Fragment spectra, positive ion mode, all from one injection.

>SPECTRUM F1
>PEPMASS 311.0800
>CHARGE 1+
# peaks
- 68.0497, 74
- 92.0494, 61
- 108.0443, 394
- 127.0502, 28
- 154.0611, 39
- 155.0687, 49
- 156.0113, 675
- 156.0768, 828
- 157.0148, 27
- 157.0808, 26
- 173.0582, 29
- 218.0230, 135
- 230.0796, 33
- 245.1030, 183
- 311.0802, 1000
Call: Sulfadimethoxine, C12H14N4O4S, [M+H]+, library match (level 2). SMILES COc1cc(NS(=O)(=O)c2ccc(N)cc2)nc(OC)n1 Alternative with the same formula: Sulfadoxine (COc1ncnc(NS(=O)(=O)c2ccc(N)cc2)c1OC). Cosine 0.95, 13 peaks. RT = 217 s.
Annotated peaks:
- 92.0494 C6H6N+
- 108.0443 C6H6NO+
- 127.0502 C5H7N2O2+
- 154.0611 C6H8N3O2+
- 156.0113 C6H6NO2S+
- 156.0768 C6H10N3O2+
- 218.0230 C6H8N3O4S+
- 245.1030 C12H13N4O2+
- 311.0802 precursor

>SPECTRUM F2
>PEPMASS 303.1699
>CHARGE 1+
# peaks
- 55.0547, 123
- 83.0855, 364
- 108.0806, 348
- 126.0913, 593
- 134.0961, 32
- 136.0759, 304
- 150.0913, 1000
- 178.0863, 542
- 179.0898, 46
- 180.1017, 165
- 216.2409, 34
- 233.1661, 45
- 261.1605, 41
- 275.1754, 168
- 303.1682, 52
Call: Ion formula C17H23N2O3+; adduct and structure open. Confidence 0.99. RT = 219 s.
Annotated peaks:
- 55.0547 C4H7+
- 83.0855 C6H11+
- 108.0806 C7H10N+
- 126.0913 C7H12NO+
- 136.0759 C8H10NO+
- 150.0913 C9H12NO+
- 178.0863 C10H12NO2+
- 180.1017 C10H14NO2+
- 261.1605 C15H21N2O2+
- 275.1754 C16H23N2O2+
- 303.1682 precursor

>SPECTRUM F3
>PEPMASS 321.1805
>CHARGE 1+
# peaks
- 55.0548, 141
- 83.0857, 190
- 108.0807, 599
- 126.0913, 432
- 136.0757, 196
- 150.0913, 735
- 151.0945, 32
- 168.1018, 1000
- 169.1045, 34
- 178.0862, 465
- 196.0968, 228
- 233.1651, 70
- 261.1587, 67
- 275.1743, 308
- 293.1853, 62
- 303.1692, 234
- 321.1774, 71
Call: Likely formula C17H24N2O4 ([M+H]+, ion C17H25N2O4+). Confidence 0.92. RT = 220 s.
Annotated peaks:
- 55.0548 C4H7+
- 83.0857 C6H11+
- 108.0807 C7H10N+
- 126.0913 C7H12NO+
- 136.0757 C8H10NO+
- 150.0913 C9H12NO+
- 168.1018 C9H14NO2+
- 178.0862 C10H12NO2+
- 196.0968 C10H14NO3+
- 233.1651 C14H21N2O+
- 261.1587 C15H21N2O2+
- 275.1743 C16H23N2O2+
- 293.1853 C16H25N2O3+
- 303.1692 C17H23N2O3+
- 321.1774 precursor

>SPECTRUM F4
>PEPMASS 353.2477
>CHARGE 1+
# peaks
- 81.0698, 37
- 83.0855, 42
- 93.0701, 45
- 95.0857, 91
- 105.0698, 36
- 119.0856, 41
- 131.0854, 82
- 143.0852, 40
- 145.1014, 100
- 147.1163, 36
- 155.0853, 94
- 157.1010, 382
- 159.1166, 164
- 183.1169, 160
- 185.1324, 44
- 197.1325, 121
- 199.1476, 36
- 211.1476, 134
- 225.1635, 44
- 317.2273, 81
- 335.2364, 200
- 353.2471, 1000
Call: Ion formula C24H33O2+; adduct and structure open. Confidence 0.99. RT = 235 s.
Annotated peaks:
- 81.0698 C6H9+
- 83.0855 C6H11+
- 93.0701 C7H9+
- 95.0857 C7H11+
- 105.0698 C8H9+
- 119.0856 C9H11+
- 131.0854 C10H11+
- 143.0852 C11H11+
- 145.1014 C11H13+
- 147.1163 C11H15+
- 155.0853 C12H11+
- 157.1010 C12H13+
- 159.1166 C12H15+
- 183.1169 C14H15+
- 185.1324 C14H17+
- 197.1325 C15H17+
- 199.1476 C15H19+
- 211.1476 C16H19+
- 225.1635 C17H21+
- 317.2273 C24H29+
- 335.2364 C24H31O+
- 353.2471 precursor

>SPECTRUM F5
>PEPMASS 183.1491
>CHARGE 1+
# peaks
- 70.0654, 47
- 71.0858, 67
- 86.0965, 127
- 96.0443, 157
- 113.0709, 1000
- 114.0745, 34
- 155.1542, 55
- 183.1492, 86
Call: Ion formula C10H19N2O+; adduct and structure open. Confidence 1.00. RT = 237 s.
Annotated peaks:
- 70.0654 C4H8N+
- 71.0858 C5H11+
- 86.0965 C5H12N+
- 96.0443 C5H6NO+
- 113.0709 C5H9N2O+
- 155.1542 C9H19N2+
- 183.1492 precursor

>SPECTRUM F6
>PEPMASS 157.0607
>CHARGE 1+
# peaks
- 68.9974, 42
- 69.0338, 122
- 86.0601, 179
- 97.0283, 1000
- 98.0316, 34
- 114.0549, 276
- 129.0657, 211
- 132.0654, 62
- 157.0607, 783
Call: Ion formula C6H9N2O3+; adduct and structure open. Class: Diazines. Possibly formed in the source. Confidence 1.00. RT = 237 s.
Annotated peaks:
- 68.9974 C3HO2+
- 69.0338 C4H5O+
- 86.0601 C4H8NO+
- 97.0283 C5H5O2+
- 114.0549 C5H8NO2+
- 129.0657 C5H9N2O2+
- 157.0607 precursor

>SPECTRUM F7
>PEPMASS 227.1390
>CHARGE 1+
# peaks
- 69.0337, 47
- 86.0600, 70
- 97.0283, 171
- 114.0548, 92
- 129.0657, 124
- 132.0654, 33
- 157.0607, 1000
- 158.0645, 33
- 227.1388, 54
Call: Likely formula C11H18N2O3 ([M+H]+, ion C11H19N2O3+). Class: Azolidines. Confidence 0.98. RT = 237 s.
Annotated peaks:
- 69.0337 C4H5O+
- 86.0600 C4H8NO+
- 97.0283 C5H5O2+
- 114.0548 C5H8NO2+
- 129.0657 C5H9N2O2+
- 157.0607 C6H9N2O3+
- 227.1388 precursor
Candidates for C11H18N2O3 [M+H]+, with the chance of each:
- pentobarbital, CCCC(C)C1(CC)C(=O)NC(=O)NC1=O: 0.30
- 5-ethyl-5-pentan-3-yl-1,3-diazinane-2,4,6-trione, CCC(CC)C1(CC)C(=O)NC(=O)NC1=O: 0.06
- Amobarbital, CCC1(CCC(C)C)C(=O)N=C(O)NC1=O: 0.06
- 5-ethyl-1-pentan-2-yl-1,3-diazinane-2,4,6-trione, CCCC(C)N1C(=O)NC(=O)C(CC)C1=O: 0.05
- not listed: 0.53

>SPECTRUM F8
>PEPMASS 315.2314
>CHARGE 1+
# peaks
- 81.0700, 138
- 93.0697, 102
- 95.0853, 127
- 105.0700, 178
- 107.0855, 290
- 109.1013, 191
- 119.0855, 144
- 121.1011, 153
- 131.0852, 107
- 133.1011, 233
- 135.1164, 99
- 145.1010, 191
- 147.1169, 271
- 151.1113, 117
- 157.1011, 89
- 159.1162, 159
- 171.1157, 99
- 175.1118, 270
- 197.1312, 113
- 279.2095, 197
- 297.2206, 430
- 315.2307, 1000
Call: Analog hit: pregnenolone | CC(=O)C1CCC2C3CC=C4CC(O)CCC4(C)C3CCC12C | [M+H]+ | delta -2.0157 | -H2. Likely C21H30O2, observed as [M+H]+. Reads as two fewer hydrogens (one more ring or double bond). The scaffold is a hypothesis. RT = 238 s.
Annotated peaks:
- 81.0700 C6H9+
- 93.0697 C7H9+
- 95.0853 C7H11+
- 105.0700 C8H9+
- 107.0855 C8H11+
- 109.1013 C8H13+
- 119.0855 C9H11+
- 121.1011 C9H13+
- 131.0852 C10H11+
- 133.1011 C10H13+
- 135.1164 C10H15+
- 145.1010 C11H13+
- 147.1169 C11H15+
- 151.1113 C10H15O+
- 157.1011 C12H13+
- 159.1162 C12H15+
- 171.1157 C13H15+
- 175.1118 C12H15O+
- 279.2095 C21H27+
- 297.2206 C21H29O+
- 315.2307 precursor

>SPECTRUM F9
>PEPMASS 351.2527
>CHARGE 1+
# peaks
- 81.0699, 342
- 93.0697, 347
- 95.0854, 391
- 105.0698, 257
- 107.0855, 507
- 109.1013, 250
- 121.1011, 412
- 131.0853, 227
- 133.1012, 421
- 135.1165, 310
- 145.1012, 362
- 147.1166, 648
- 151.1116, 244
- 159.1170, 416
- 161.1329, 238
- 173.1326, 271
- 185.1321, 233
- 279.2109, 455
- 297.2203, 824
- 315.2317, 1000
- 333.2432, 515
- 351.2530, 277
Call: Likely formula C21H34O4 ([M+H]+, ion C21H35O4+). Class: Steroids and steroid derivatives. Confidence 0.95. RT = 239 s.
Annotated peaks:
- 81.0699 C6H9+
- 93.0697 C7H9+
- 95.0854 C7H11+
- 105.0698 C8H9+
- 107.0855 C8H11+
- 109.1013 C8H13+
- 121.1011 C9H13+
- 131.0853 C10H11+
- 133.1012 C10H13+
- 135.1165 C10H15+
- 145.1012 C11H13+
- 147.1166 C11H15+
- 151.1116 C10H15O+
- 159.1170 C12H15+
- 161.1329 C12H17+
- 173.1326 C13H17+
- 185.1321 C14H17+
- 279.2109 C21H27+
- 297.2203 C21H29O+
- 315.2317 C21H31O2+
- 333.2432 C21H33O3+
- 351.2530 precursor
Candidates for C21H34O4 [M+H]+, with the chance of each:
- 3alpha,20alpha,21-Trihydroxy-5beta-pregnane-11-one, CC12CC(=O)C3C(CCC4CC(O)CCC43C)C1CCC2C(O)CO: 0.30
- Pregnanetriolone, CC(O)C1(O)CCC2C3CCC4CC(O)CCC4(C)C3C(=O)CC21C: 0.07
- not listed: 0.63

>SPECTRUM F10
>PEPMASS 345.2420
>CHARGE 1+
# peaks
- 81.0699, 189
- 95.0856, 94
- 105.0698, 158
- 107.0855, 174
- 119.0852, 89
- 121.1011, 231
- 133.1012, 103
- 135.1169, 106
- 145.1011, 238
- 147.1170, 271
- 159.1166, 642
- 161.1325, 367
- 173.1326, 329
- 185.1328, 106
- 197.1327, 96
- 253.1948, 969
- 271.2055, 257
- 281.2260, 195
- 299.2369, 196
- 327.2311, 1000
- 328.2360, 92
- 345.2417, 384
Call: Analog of androstanedione (CC12CCC3C(CCC4CC(=O)CCC43C)C1CCC2=O); mass difference +56.0262, +C3H4O. So [M+H]+ of C22H32O3. The scaffold is a hypothesis. RT = 240 s.
Annotated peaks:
- 81.0699 C6H9+
- 95.0856 C7H11+
- 105.0698 C8H9+
- 107.0855 C8H11+
- 119.0852 C9H11+
- 121.1011 C9H13+
- 133.1012 C10H13+
- 135.1169 C10H15+
- 145.1011 C11H13+
- 147.1170 C11H15+
- 159.1166 C12H15+
- 161.1325 C12H17+
- 173.1326 C13H17+
- 185.1328 C14H17+
- 197.1327 C15H17+
- 253.1948 C19H25+
- 271.2055 C19H27O+
- 299.2369 C21H31O+
- 327.2311 C22H31O2+
- 345.2417 precursor

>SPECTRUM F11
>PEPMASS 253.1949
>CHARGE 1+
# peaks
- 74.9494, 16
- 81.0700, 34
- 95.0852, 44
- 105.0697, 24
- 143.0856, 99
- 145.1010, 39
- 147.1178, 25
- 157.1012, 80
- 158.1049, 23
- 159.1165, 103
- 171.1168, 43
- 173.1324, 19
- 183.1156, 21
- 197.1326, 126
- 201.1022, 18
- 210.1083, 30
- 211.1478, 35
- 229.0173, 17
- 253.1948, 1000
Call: Ion formula C19H25+; adduct and structure open. Possibly formed in the source. Confidence 1.00. RT = 241 s.
Annotated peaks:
- 81.0700 C6H9+
- 95.0852 C7H11+
- 105.0697 C8H9+
- 143.0856 C11H11+
- 145.1010 C11H13+
- 157.1012 C12H13+
- 159.1165 C12H15+
- 171.1168 C13H15+
- 173.1324 C13H17+
- 197.1326 C15H17+
- 211.1478 C16H19+
- 253.1948 precursor

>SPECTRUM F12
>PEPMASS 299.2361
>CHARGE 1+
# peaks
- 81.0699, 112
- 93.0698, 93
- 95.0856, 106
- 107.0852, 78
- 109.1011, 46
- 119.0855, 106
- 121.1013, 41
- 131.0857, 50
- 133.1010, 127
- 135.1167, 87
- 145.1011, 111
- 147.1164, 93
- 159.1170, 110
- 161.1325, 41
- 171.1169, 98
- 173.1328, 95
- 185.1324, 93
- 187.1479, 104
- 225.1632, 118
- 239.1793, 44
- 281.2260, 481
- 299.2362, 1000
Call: Ion formula C21H31O+; adduct and structure open. Class: Steroids and steroid derivatives. Confidence 1.00. RT = 241 s.
Annotated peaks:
- 81.0699 C6H9+
- 93.0698 C7H9+
- 95.0856 C7H11+
- 107.0852 C8H11+
- 109.1011 C8H13+
- 119.0855 C9H11+
- 121.1013 C9H13+
- 131.0857 C10H11+
- 133.1010 C10H13+
- 135.1167 C10H15+
- 145.1011 C11H13+
- 147.1164 C11H15+
- 159.1170 C12H15+
- 161.1325 C12H17+
- 171.1169 C13H15+
- 173.1328 C13H17+
- 185.1324 C14H17+
- 187.1479 C14H19+
- 225.1632 C17H21+
- 239.1793 C18H23+
- 281.2260 C21H29+
- 299.2362 precursor

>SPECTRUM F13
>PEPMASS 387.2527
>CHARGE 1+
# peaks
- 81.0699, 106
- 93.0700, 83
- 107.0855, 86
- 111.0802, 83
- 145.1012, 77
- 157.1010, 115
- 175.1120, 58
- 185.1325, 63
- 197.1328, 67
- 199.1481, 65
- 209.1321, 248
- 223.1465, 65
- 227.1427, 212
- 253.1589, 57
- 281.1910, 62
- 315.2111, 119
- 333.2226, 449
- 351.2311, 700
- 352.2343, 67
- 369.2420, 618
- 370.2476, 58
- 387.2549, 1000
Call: Ion formula C24H35O4+; adduct and structure open. Class: Steroids and steroid derivatives. Confidence 1.00. RT = 242 s.
Annotated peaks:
- 81.0699 C6H9+
- 93.0700 C7H9+
- 107.0855 C8H11+
- 111.0802 C7H11O+
- 145.1012 C11H13+
- 157.1010 C12H13+
- 175.1120 C12H15O+
- 185.1325 C14H17+
- 197.1328 C15H17+
- 199.1481 C15H19+
- 209.1321 C16H17+
- 227.1427 C16H19O+
- 253.1589 C18H21O+
- 315.2111 C24H27+
- 351.2311 C24H31O2+
- 369.2420 C24H33O3+
- 387.2549 precursor

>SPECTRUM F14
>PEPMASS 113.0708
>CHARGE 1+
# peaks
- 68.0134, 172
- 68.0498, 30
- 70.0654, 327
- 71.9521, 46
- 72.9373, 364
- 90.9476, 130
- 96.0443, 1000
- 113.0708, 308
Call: Likely formula C5H8N2O ([M+H]+, ion C5H9N2O+). Confidence 0.94. RT = 243 s.
Annotated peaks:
- 68.0134 C3H2NO+
- 70.0654 C4H8N+
- 96.0443 C5H6NO+
- 113.0708 precursor

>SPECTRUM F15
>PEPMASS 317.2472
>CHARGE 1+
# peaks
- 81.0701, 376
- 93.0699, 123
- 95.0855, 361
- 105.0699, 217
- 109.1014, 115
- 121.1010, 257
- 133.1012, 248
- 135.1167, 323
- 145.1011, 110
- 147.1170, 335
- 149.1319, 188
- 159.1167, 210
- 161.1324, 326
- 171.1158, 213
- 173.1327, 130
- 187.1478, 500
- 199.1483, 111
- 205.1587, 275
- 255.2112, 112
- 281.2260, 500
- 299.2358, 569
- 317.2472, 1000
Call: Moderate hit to pregnenolone, CC(=O)C1CCC2C3CC=C4CC(O)CCC4(C)C3CCC12C; C21H32O2 as [M+H]+. The formula is firmer than the structure. RT = 243 s.
Annotated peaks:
- 81.0701 C6H9+
- 93.0699 C7H9+
- 95.0855 C7H11+
- 105.0699 C8H9+
- 109.1014 C8H13+
- 121.1010 C9H13+
- 133.1012 C10H13+
- 135.1167 C10H15+
- 145.1011 C11H13+
- 147.1170 C11H15+
- 149.1319 C11H17+
- 159.1167 C12H15+
- 161.1324 C12H17+
- 171.1158 C13H15+
- 173.1327 C13H17+
- 187.1478 C14H19+
- 199.1483 C15H19+
- 255.2112 C19H27+
- 281.2260 C21H29+
- 299.2358 C21H31O+
- 317.2472 precursor

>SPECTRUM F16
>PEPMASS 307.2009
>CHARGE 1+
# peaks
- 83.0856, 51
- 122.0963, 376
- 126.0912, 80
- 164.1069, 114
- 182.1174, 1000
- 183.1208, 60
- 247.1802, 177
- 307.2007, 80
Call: Best ion formula, uncertain: C17H27N2O3+. Confidence 0.51. RT = 246 s.
Annotated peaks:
- 83.0856 C6H11+
- 122.0963 C8H12N+
- 126.0912 C7H12NO+
- 164.1069 C10H14NO+
- 182.1174 C10H16NO2+
- 247.1802 C15H23N2O+
- 307.2007 precursor

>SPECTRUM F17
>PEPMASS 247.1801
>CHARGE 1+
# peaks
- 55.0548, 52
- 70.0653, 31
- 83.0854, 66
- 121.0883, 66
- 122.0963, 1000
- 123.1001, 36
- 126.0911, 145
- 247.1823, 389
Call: Ion formula C15H23N2O+; adduct and structure open. Confidence 0.98. RT = 246 s.
Annotated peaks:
- 55.0548 C4H7+
- 83.0854 C6H11+
- 122.0963 C8H12N+
- 126.0911 C7H12NO+
- 247.1823 precursor

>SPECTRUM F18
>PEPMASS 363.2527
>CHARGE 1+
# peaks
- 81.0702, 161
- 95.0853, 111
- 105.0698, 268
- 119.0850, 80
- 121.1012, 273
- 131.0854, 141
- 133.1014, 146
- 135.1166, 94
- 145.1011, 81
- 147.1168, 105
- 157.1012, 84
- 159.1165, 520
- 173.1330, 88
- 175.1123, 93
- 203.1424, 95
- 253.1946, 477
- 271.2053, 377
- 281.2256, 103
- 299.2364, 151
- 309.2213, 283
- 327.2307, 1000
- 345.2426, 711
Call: Likely formula C22H34O4 ([M+H]+, ion C22H35O4+). Class: Steroids and steroid derivatives. Confidence 0.83. RT = 249 s.
Annotated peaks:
- 81.0702 C6H9+
- 95.0853 C7H11+
- 105.0698 C8H9+
- 119.0850 C9H11+
- 121.1012 C9H13+
- 131.0854 C10H11+
- 133.1014 C10H13+
- 135.1166 C10H15+
- 145.1011 C11H13+
- 147.1168 C11H15+
- 157.1012 C12H13+
- 159.1165 C12H15+
- 173.1330 C13H17+
- 175.1123 C12H15O+
- 203.1424 C14H19O+
- 253.1946 C19H25+
- 271.2053 C19H27O+
- 281.2256 C21H29+
- 299.2364 C21H31O+
- 309.2213 C22H29O+
- 327.2307 C22H31O2+
- 345.2426 C22H33O3+
Candidates, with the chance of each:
- Dinorhyocholic acid, CC(C(=O)O)C1CCC2C3C(O)C(O)C4CC(O)CCC4(C)C3CCC12C as [M+H-H2O]+: 0.12
- CC1C(=O)OC2CC3C4CCC5CC(O)C(O)CC5(C)C4CCC3(C)C21 as [M+H]+: 0.09
- CC(C(=O)O)C1CCC2C3CCC4CC(O)CCC4(C)C3C(=O)CC12C as [M+H]+: 0.08
- Dinoravicholic acid, CC(C(=O)O)C1C(O)CC2C3C(O)CC4CC(O)CCC4(C)C3CCC21C as [M+H-H2O]+: 0.07
- not listed: 0.64

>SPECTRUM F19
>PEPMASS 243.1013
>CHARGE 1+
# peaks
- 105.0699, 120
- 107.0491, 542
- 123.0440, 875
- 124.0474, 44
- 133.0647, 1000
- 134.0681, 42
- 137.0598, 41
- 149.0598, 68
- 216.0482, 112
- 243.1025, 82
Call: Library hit: Equol; C15H14O3; [M+H]+; C1(c2ccc(O)cc2)COc2cc(O)ccc2C1. Class: Isoflavonoids. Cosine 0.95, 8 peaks. RT = 250 s.
Annotated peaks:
- 105.0699 C8H9+
- 107.0491 C7H7O+ hydroxybenzyl
- 123.0440 C7H7O2+
- 133.0647 C9H9O+
- 137.0598 C8H9O2+
- 149.0598 C9H9O2+ (piece *C1COc2cc(O)ccc2C1)
- 243.1025 precursor

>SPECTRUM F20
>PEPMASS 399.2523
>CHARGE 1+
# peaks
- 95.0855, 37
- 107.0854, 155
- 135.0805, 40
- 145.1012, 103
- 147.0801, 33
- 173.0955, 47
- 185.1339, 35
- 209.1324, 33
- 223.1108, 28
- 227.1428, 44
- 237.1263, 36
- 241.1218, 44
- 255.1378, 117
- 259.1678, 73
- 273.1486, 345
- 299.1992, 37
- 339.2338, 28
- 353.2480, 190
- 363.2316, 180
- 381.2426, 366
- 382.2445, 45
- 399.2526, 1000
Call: Ion formula C25H35O4+; adduct and structure open. Class: Prenol lipids. Confidence 1.00. RT = 251 s.
Annotated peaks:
- 95.0855 C7H11+
- 107.0854 C8H11+
- 135.0805 C9H11O+
- 145.1012 C11H13+
- 147.0801 C10H11O+
- 173.0955 C12H13O+
- 209.1324 C16H17+
- 223.1108 C16H15O+
- 227.1428 C16H19O+
- 237.1263 C17H17O+
- 241.1218 C16H17O2+
- 255.1378 C17H19O2+
- 273.1486 C17H21O3+
- 299.1992 C20H27O2+
- 353.2480 C24H33O2+
- 363.2316 C25H31O2+
- 381.2426 C25H33O3+
- 399.2526 precursor

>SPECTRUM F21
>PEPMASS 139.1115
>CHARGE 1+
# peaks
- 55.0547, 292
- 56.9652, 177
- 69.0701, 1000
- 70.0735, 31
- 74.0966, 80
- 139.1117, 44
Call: Ion formula C9H15O+; adduct and structure open. Confidence 0.99. RT = 252 s.
Annotated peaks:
- 55.0547 C4H7+
- 69.0701 C5H9+
- 139.1117 precursor

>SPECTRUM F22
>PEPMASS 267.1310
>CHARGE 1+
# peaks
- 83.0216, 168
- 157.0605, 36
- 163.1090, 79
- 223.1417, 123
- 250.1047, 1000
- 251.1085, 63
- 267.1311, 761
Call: Likely formula C11H20N2O4 ([M+Na]+, ion C11H20N2NaO4+). Confidence 0.98. RT = 253 s.
Annotated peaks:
- 163.1090 C9H16NaO+
- 223.1417 C10H20N2NaO2+
- 250.1047 C11H17NNaO4+
- 267.1311 precursor
Candidates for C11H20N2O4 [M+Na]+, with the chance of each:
- 2-(carbamoylcarbamoyl)-2-ethyl-3-methylhexanoic acid, CCCC(C)C(CC)(C(=O)O)C(=O)NC(N)=O: 0.25
- not listed: 0.75

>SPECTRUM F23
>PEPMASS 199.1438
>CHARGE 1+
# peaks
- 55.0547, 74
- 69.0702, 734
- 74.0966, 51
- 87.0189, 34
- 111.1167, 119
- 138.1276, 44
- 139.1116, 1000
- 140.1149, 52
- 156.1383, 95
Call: Ion formula C10H19N2O2+; adduct and structure open. Confidence 1.00. RT = 253 s.
Annotated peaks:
- 55.0547 C4H7+
- 69.0702 C5H9+
- 74.0966 C4H12N+
- 111.1167 C8H15+
- 138.1276 C9H16N+
- 139.1116 C9H15O+
- 156.1383 C9H18NO+

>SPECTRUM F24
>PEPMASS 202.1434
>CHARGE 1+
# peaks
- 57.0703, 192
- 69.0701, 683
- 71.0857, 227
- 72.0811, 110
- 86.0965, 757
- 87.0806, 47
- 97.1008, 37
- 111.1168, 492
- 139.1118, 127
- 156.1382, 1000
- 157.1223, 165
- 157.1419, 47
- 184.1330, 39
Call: Likely formula C10H19NO3 ([M+H]+, ion C10H20NO3+). Confidence 0.99. RT = 254 s.
Annotated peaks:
- 57.0703 C4H9+
- 69.0701 C5H9+
- 71.0857 C5H11+
- 72.0811 C4H10N+
- 86.0965 C5H12N+
- 87.0806 C5H11O+
- 111.1168 C8H15+
- 139.1118 C9H15O+
- 156.1382 C9H18NO+
- 157.1223 C9H17O2+

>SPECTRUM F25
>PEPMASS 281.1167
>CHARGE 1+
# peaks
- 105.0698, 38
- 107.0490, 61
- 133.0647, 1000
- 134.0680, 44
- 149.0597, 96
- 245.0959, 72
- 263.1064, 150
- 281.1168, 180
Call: Ion formula C18H17O3+; adduct and structure open. Class: Furanoid lignans. Confidence 0.98. RT = 254 s.
Annotated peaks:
- 107.0490 C7H7O+
- 133.0647 C9H9O+
- 149.0597 C9H9O2+
- 245.0959 C18H13O+
- 263.1064 C18H15O2+
- 281.1168 precursor
Candidates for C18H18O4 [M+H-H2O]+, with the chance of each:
- Enterolactone, O=C1OCC(Cc2cccc(O)c2)C1Cc1cccc(O)c1: 0.30
- not listed: 0.70

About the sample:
Source: Rattus
Instrument: Q Exactive
Preparation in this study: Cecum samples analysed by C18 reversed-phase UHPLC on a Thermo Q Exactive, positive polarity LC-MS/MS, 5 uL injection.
Material: cecum
Method: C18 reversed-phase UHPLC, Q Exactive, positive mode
Data set: SEED - Rat Cecum
